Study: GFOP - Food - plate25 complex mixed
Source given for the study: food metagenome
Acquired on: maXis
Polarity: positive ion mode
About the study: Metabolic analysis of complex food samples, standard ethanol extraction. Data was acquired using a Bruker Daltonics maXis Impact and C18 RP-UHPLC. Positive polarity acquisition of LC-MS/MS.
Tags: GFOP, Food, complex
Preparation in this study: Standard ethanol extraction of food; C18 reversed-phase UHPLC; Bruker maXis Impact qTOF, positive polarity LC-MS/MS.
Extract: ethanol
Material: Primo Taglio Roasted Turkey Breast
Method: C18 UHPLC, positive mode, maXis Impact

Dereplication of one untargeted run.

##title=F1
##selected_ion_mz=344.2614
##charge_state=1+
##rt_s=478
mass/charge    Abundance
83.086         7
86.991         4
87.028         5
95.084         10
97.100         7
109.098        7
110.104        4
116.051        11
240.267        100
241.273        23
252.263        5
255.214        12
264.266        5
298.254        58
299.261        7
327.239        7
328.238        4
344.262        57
C19H38NO2S+; most likely C19H37NO2S as [M+H]+. No structure assigned. Likely class: Carboxylic acids and derivatives.
Chance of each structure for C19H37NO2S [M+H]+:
  CCCCCCCCCCCCCCCC1NC(C(=O)O)CS1 (in silico) (21%)
  other (79%)

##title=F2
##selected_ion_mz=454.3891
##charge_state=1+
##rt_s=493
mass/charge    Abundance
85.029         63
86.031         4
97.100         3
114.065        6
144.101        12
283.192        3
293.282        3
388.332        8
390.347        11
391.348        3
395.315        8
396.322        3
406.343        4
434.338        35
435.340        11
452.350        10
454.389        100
Assigned ions: 395.315 C24H43O4+, 293.282 C20H37O+, 144.101 C7H14NO2+, 97.100 C7H13+, 85.029 C4H5O2+. Level 3: CAR 20:1 | C27H51NO4 | [M+H]+.

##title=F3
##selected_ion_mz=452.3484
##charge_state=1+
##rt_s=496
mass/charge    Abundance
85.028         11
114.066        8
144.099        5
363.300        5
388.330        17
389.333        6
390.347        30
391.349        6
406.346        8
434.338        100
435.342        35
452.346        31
Fragments: 434.338 C25H44N3O3+, 390.347 C24H44N3O+. C25H46N3O4+; most likely C25H45N3O4 as [M+H]+. No structure assigned.

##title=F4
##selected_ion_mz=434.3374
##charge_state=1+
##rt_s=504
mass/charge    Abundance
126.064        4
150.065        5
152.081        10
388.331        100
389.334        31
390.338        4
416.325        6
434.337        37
Ion formula C25H44N3O3+; adduct and structure open.

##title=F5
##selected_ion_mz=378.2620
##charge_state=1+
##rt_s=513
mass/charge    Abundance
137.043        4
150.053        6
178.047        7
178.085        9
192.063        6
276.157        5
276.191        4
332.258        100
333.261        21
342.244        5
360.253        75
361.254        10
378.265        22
C22H36NO4+; most likely C22H35NO4 as [M+H]+. No structure assigned.
